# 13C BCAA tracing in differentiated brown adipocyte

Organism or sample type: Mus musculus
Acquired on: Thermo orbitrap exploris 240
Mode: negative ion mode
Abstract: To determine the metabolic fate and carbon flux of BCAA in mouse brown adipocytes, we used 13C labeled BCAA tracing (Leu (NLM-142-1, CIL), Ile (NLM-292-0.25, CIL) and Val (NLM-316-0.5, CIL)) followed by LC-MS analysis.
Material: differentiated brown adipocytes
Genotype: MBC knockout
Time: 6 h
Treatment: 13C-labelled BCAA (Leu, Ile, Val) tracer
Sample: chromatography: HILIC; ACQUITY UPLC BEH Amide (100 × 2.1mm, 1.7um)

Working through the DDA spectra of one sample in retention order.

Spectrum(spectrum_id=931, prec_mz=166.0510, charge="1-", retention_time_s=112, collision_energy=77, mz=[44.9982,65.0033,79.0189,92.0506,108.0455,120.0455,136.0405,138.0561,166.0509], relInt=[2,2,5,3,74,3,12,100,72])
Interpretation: [M-H]- of Pyridoxal (C8H9NO3); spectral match. Cc1ncc(CO)c(C=O)c1O. Belongs to Pyridines and derivatives.
Peak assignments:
- 166.0509: precursor
- 138.0561: C7H8NO2-
- 136.0405: C7H6NO2-
- 120.0455: C7H6NO-
- 108.0455: C6H6NO-
- 92.0506: C6H6N-
- 79.0189: C5H3O-
- 65.0033: C4HO-

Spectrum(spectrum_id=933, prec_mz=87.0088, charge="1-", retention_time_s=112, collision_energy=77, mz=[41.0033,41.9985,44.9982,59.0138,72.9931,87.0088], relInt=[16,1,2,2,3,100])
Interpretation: The ion is C3H3O3-. Confidence 1.00.
Peak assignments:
- 87.0088: precursor
- 72.9931: C2HO3-
- 59.0138: C2H3O2-
- 44.9982: CHO2-
- 41.0033: C2HO-

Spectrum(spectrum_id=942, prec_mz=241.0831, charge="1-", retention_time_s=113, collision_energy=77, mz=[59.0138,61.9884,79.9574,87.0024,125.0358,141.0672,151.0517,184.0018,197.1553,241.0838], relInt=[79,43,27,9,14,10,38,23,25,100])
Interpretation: The ion is C10H13N2O5-. Likely class: Pyrimidine nucleosides. Confidence 1.00.
Peak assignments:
- 241.0838: precursor
- 151.0517: C7H7N2O2-
- 141.0672: C6H9N2O2-
- 125.0358: C5H5N2O2-
- 59.0138: C2H3O2-

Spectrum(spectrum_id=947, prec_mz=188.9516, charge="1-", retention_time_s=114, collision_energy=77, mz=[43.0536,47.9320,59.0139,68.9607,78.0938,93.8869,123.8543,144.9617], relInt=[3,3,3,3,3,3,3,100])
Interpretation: Likely formula C7H4Cl2O2 ([M-H]-, ion C7H3Cl2O2-). Likely class: Benzene and substituted derivatives. Confidence 1.00.
Candidates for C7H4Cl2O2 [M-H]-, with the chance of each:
- 2,4-Dichlorobenzoic acid, O=C(O)c1ccc(Cl)cc1Cl (49%)
- 2,5-dichlorobenzoic acid, O=C(O)c1cc(Cl)ccc1Cl (10%)
- 3,4-dichlorobenzoic acid, O=C(O)c1ccc(Cl)c(Cl)c1 (10%)
- other (31%)
Peak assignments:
- 144.9617: C6H3Cl2-

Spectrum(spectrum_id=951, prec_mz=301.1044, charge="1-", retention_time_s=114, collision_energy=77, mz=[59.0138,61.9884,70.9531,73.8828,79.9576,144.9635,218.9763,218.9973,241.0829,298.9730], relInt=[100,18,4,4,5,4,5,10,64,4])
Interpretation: The ion is C12H17N2O7-. Likely class: Pyrimidine nucleosides. Confidence 1.00.
Peak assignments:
- 241.0829: C10H13N2O5-
- 59.0138: C2H3O2-

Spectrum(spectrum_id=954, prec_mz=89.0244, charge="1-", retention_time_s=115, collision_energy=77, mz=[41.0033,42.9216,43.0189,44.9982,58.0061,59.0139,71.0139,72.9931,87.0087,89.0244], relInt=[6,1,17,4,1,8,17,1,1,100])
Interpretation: The ion is C3H5O3-. Likely class: Organooxygen compounds. Confidence 1.00.
Peak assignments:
- 89.0244: precursor
- 72.9931: C2HO3-
- 71.0139: C3H3O2-
- 59.0139: C2H3O2-
- 44.9982: CHO2-
- 43.0189: C2H3O-
- 41.0033: C2HO-

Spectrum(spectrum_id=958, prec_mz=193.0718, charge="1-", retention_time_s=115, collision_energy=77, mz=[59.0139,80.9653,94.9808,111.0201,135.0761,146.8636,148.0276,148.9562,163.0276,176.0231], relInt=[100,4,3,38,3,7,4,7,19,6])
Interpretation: The ion is C7H13O6-. Confidence 0.99.
Peak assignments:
- 59.0139: C2H3O2-

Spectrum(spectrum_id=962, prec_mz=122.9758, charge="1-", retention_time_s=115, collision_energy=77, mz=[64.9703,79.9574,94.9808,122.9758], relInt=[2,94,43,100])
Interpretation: Likely formula C2H4O4S ([M-H]-, ion C2H3O4S-). Likely class: Organic sulfonic acids and derivatives. Confidence 1.00.
Candidates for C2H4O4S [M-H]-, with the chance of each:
- Sulfoacetaldehyde, O=CCS(=O)(=O)O (48%)
- oxirane-2-sulfonic acid, O=S(=O)(O)C1CO1 (4%)
- other (48%)
Peak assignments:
- 122.9758: precursor
- 94.9808: CH3O3S-

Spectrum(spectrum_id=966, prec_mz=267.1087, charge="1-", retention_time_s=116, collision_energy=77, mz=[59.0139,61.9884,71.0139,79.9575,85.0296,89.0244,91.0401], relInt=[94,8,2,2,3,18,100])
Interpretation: Best ion formula, uncertain: C10H19O8-. Confidence 0.67.
Peak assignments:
- 91.0401: C3H7O3-
- 89.0244: C3H5O3-
- 59.0139: C2H3O2-

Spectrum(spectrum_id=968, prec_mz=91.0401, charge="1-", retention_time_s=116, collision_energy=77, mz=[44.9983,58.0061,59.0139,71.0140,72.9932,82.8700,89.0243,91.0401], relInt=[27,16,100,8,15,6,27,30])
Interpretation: The ion is C3H7O3-. Likely class: Organooxygen compounds. Confidence 1.00.
Peak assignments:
- 91.0401: precursor
- 59.0139: C2H3O2-
- 44.9983: CHO2-

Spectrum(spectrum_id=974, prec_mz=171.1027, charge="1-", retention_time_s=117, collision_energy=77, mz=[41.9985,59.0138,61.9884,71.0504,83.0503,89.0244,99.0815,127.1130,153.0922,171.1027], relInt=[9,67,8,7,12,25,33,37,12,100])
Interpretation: The ion is C9H15O3-. Confidence 1.00.
Peak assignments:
- 171.1027: precursor
- 153.0922: C9H13O2-
- 127.1130: C8H15O-
- 99.0815: C6H11O-
- 89.0244: C3H5O3-
- 83.0503: C5H7O-
- 71.0504: C4H7O-
- 59.0138: C2H3O2-

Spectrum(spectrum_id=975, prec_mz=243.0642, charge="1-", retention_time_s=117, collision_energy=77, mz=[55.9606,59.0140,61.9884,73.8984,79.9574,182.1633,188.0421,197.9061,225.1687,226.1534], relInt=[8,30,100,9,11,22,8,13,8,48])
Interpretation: No confident match or formula.

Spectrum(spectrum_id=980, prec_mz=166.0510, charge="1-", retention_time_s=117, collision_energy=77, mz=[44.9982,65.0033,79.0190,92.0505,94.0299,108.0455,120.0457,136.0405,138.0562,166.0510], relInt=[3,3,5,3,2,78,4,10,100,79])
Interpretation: [M-H]-, C8H9NO3, Cc1ncc(CO)c(C=O)c1O, Pyridoxal [level 2] No standard was run, so an isomer is possible. (Pyridines and derivatives).
Peak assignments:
- 166.0510: precursor
- 138.0562: C7H8NO2-
- 136.0405: C7H6NO2-
- 120.0457: C7H6NO-
- 108.0455: C6H6NO-
- 94.0299: C5H4NO-
- 92.0505: C6H6N-
- 79.0190: C5H3O-
- 65.0033: C4HO-

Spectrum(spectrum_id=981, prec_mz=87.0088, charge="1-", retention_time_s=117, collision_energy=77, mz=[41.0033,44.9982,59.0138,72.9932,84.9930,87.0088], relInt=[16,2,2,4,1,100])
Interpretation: The ion is C3H3O3-. Confidence 1.00.
Peak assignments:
- 87.0088: precursor
- 72.9932: C2HO3-
- 59.0138: C2H3O2-
- 44.9982: CHO2-
- 41.0033: C2HO-

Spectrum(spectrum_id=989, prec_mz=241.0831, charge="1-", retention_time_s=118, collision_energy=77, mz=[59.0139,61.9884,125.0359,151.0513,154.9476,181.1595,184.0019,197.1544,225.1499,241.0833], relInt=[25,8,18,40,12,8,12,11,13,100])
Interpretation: The ion is C10H13N2O5-. Likely class: Pyrimidine nucleosides. Confidence 1.00.
Peak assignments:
- 241.0833: precursor
- 151.0513: C7H7N2O2-
- 125.0359: C5H5N2O2-
- 59.0139: C2H3O2-

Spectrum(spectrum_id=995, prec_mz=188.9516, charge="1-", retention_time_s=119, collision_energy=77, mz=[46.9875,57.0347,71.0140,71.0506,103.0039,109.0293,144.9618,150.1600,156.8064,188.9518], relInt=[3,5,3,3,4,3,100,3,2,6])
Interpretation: Likely formula C7H4Cl2O2 ([M-H]-, ion C7H3Cl2O2-). Likely class: Benzene and substituted derivatives. Confidence 0.97.
Candidates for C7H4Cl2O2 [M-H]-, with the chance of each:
- 2,4-Dichlorobenzoic acid, O=C(O)c1ccc(Cl)cc1Cl (35%)
- 2,6-dichlorobenzoic acid, O=C(O)c1c(Cl)cccc1Cl (11%)
- 2,5-dichlorobenzoic acid, O=C(O)c1cc(Cl)ccc1Cl (5%)
- 3,4-dichlorobenzoic acid, O=C(O)c1ccc(Cl)c(Cl)c1 (4%)
- 2,3-dichlorobenzoic acid, O=C(O)c1cccc(Cl)c1Cl (4%)
- other (41%)
Peak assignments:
- 188.9518: precursor
- 144.9618: C6H3Cl2-

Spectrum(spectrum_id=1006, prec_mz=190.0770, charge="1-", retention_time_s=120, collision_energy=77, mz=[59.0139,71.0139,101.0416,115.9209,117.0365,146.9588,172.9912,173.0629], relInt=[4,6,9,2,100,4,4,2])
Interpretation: No annotation.

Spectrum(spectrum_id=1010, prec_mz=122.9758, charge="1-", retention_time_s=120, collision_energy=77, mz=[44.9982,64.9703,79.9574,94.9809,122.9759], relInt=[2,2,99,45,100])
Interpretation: Likely formula C2H4O4S ([M-H]-, ion C2H3O4S-). Likely class: Organic sulfonic acids and derivatives. Confidence 1.00.
Candidates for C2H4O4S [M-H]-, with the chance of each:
- Sulfoacetaldehyde, O=CCS(=O)(=O)O (48%)
- oxirane-2-sulfonic acid, O=S(=O)(O)C1CO1 (4%)
- other (48%)
Peak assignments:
- 122.9759: precursor
- 94.9809: CH3O3S-

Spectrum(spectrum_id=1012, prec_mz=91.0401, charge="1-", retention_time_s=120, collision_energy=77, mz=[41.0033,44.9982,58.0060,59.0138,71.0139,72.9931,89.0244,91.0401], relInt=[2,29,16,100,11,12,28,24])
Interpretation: The ion is C3H7O3-. Likely class: Organooxygen compounds. Confidence 1.00.
Peak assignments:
- 91.0401: precursor
- 59.0138: C2H3O2-
- 44.9982: CHO2-

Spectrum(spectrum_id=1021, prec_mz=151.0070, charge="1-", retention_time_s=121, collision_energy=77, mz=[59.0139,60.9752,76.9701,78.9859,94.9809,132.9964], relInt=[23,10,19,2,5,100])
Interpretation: The ion is C4H7O4S-. Confidence 0.97.
Peak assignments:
- 132.9964: C4H5O3S-
- 94.9809: CH3O3S-
- 76.9701: CHO2S-
- 60.9752: CHOS-
- 59.0139: C2H3O2-

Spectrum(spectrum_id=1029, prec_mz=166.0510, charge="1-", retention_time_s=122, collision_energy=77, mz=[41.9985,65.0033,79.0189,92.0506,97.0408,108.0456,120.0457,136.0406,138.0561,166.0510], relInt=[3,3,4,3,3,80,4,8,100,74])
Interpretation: C8H9NO3, seen as [M-H]-. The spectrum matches Pyridoxal, Cc1ncc(CO)c(C=O)c1O (MSI level 2). (Organoheterocyclic compounds / Pyridines and derivatives).
Peak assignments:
- 166.0510: precursor
- 138.0561: C7H8NO2-
- 136.0406: C7H6NO2-
- 120.0457: C7H6NO-
- 108.0456: C6H6NO-
- 92.0506: C6H6N-
- 79.0189: C5H3O-
- 65.0033: C4HO-

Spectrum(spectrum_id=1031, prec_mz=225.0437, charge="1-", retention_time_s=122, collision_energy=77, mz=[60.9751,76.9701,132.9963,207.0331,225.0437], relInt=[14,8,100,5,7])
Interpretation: Likely formula C7H14O6S ([M-H]-, ion C7H13O6S-). Confidence 0.84.
Peak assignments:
- 225.0437: precursor
- 207.0331: C7H11O5S-
- 132.9963: C4H5O3S-
- 76.9701: CHO2S-
- 60.9751: CHOS-

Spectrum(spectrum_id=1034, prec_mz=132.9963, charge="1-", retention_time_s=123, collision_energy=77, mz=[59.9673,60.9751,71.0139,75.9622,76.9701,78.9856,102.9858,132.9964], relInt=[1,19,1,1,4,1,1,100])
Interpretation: Best ion formula, uncertain: C4H5O3S-. Confidence 0.66.
Peak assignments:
- 132.9964: precursor
- 102.9858: C3H3O2S-
- 78.9856: CH3O2S-
- 76.9701: CHO2S-
- 71.0139: C3H3O2-
- 60.9751: CHOS-

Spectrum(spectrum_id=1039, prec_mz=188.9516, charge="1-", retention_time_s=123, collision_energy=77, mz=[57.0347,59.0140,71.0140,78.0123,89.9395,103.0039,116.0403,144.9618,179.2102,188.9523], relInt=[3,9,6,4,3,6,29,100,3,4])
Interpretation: Likely formula C7H4Cl2O2 ([M-H]-, ion C7H3Cl2O2-). Likely class: Benzene and substituted derivatives. Confidence 0.99.
Candidates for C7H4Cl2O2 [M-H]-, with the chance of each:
- 2,4-Dichlorobenzoic acid, O=C(O)c1ccc(Cl)cc1Cl (35%)
- 2,6-dichlorobenzoic acid, O=C(O)c1c(Cl)cccc1Cl (11%)
- 2,5-dichlorobenzoic acid, O=C(O)c1cc(Cl)ccc1Cl (5%)
- 3,4-dichlorobenzoic acid, O=C(O)c1ccc(Cl)c(Cl)c1 (4%)
- 2,3-dichlorobenzoic acid, O=C(O)c1cccc(Cl)c1Cl (4%)
- other (41%)
Peak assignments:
- 188.9523: precursor
- 144.9618: C6H3Cl2-
- 71.0140: C3H3O2-

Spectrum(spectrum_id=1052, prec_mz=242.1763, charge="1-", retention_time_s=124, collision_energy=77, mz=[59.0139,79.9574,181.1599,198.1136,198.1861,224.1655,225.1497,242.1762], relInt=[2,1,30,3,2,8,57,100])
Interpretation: Likely formula C13H25NO3 ([M-H]-, ion C13H24NO3-). Likely class: Fatty Acyls. Confidence 1.00.
Candidates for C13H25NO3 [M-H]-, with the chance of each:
- 13-amino-13-oxotridecanoic acid, NC(=O)CCCCCCCCCCCC(=O)O (in silico) (17%)
- other (83%)
Peak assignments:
- 242.1762: precursor
- 225.1497: C13H21O3-
- 224.1655: C13H22NO2-
- 198.1136: C10H16NO3-
- 181.1599: C12H21O-
- 59.0139: C2H3O2-

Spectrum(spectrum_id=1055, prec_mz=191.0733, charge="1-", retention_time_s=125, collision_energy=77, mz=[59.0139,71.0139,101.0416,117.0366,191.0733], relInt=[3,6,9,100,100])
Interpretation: Not annotated.

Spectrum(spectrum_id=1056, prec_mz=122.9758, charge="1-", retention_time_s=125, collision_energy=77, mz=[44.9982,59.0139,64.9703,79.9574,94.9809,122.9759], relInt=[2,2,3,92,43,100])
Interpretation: Likely formula C2H4O4S ([M-H]-, ion C2H3O4S-). Likely class: Organic sulfonic acids and derivatives. Confidence 1.00.
Candidates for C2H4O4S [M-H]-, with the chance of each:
- Sulfoacetaldehyde, O=CCS(=O)(=O)O (48%)
- oxirane-2-sulfonic acid, O=S(=O)(O)C1CO1 (4%)
- other (48%)
Peak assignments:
- 122.9759: precursor
- 94.9809: CH3O3S-

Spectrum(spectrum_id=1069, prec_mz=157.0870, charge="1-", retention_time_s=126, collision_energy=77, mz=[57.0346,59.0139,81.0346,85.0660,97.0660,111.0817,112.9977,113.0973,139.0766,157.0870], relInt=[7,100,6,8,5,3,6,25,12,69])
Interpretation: The ion is C8H13O3-. Confidence 1.00.
Peak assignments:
- 157.0870: precursor
- 139.0766: C8H11O2-
- 113.0973: C7H13O-
- 97.0660: C6H9O-
- 85.0660: C5H9O-
- 81.0346: C5H5O-
- 59.0139: C2H3O2-
- 57.0346: C3H5O-

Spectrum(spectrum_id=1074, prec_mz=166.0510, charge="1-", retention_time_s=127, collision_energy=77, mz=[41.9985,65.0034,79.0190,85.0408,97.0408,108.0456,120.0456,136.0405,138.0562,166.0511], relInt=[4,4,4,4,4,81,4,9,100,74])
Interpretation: Level 2: Pyridoxal | C8H9NO3 | [M-H]- | Oc1c(C)ncc(CO)c1C=O A positional isomer or stereoisomer could give the same spectrum. Class: Pyridines and derivatives.
Peak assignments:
- 166.0511: precursor
- 138.0562: C7H8NO2-
- 136.0405: C7H6NO2-
- 120.0456: C7H6NO-
- 108.0456: C6H6NO-
- 79.0190: C5H3O-
- 65.0034: C4HO-

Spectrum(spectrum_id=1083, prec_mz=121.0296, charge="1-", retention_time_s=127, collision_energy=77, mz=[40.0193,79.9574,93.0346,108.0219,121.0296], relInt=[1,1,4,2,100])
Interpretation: Likely formula C7H6O2 ([M-H]-, ion C7H5O2-). Confidence 0.99.
Candidates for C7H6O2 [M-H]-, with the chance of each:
- 2-Hydroxybenzaldehyde, O=Cc1ccccc1O (41%)
- 3-Hydroxybenzaldehyde, O=Cc1cccc(O)c1 (7%)
- other (52%)
Peak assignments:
- 121.0296: precursor
- 108.0219: C6H4O2-•
- 93.0346: C6H5O-

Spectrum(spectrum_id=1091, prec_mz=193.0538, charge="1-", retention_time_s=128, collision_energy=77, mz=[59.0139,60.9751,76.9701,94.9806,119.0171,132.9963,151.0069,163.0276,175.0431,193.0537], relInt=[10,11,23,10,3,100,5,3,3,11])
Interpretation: Ion C7H13O4S-; neutral C7H14O4S, RDBE 1; structure open.
Peak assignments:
- 193.0537: precursor
- 151.0069: C4H7O4S-
- 132.9963: C4H5O3S-
- 94.9806: CH3O3S-
- 76.9701: CHO2S-
- 60.9751: CHOS-
- 59.0139: C2H3O2-

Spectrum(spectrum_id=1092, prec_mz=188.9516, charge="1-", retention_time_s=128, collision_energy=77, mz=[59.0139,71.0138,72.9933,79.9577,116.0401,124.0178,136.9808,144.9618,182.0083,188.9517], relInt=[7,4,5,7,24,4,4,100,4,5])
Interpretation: Likely formula C7H4Cl2O2 ([M-H]-, ion C7H3Cl2O2-). Likely class: Benzene and substituted derivatives. Confidence 0.99.
Candidates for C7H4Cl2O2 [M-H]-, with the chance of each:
- 2,4-Dichlorobenzoic acid, O=C(O)c1ccc(Cl)cc1Cl (35%)
- 2,6-dichlorobenzoic acid, O=C(O)c1c(Cl)cccc1Cl (11%)
- 2,5-dichlorobenzoic acid, O=C(O)c1cc(Cl)ccc1Cl (5%)
- 3,4-dichlorobenzoic acid, O=C(O)c1ccc(Cl)c(Cl)c1 (4%)
- 2,3-dichlorobenzoic acid, O=C(O)c1cccc(Cl)c1Cl (4%)
- other (41%)
Peak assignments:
- 188.9517: precursor
- 144.9618: C6H3Cl2-
- 71.0138: C3H3O2-

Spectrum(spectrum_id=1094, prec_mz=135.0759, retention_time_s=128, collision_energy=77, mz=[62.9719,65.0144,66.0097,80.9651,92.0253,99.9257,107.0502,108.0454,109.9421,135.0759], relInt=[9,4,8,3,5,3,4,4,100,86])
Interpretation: Unknown.

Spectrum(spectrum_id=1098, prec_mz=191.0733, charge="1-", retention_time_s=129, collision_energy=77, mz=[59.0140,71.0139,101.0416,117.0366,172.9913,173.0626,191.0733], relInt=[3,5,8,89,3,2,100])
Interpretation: Not annotated.

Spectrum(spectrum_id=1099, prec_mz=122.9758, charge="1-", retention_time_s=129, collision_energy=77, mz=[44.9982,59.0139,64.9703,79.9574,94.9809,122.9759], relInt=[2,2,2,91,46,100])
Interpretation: Likely formula C2H4O4S ([M-H]-, ion C2H3O4S-). Likely class: Organic sulfonic acids and derivatives. Confidence 1.00.
Candidates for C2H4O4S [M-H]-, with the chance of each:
- Sulfoacetaldehyde, O=CCS(=O)(=O)O (48%)
- oxirane-2-sulfonic acid, O=S(=O)(O)C1CO1 (4%)
- other (48%)
Peak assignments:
- 122.9759: precursor
- 94.9809: CH3O3S-

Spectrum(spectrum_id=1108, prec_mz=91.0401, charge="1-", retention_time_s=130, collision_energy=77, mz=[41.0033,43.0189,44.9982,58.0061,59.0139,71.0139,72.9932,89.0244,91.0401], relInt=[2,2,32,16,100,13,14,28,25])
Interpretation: The ion is C3H7O3-. Likely class: Organooxygen compounds. Confidence 1.00.
Peak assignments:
- 91.0401: precursor
- 59.0139: C2H3O2-
- 44.9982: CHO2-

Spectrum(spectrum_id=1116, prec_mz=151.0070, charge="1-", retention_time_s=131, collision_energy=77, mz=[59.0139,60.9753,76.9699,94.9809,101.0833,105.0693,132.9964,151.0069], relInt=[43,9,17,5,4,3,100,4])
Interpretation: The ion is C4H7O4S-. Confidence 0.97.
Peak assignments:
- 151.0069: precursor
- 132.9964: C4H5O3S-
- 94.9809: CH3O3S-
- 76.9699: CHO2S-
- 60.9753: CHOS-
- 59.0139: C2H3O2-

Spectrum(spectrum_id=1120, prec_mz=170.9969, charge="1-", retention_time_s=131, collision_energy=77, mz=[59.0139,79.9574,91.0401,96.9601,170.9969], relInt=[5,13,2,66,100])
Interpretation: The ion is C3H7O6S-. Likely class: Organic sulfuric acids and derivatives. Confidence 1.00.
Peak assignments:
- 170.9969: precursor
- 96.9601: HO4S-
- 59.0139: C2H3O2-
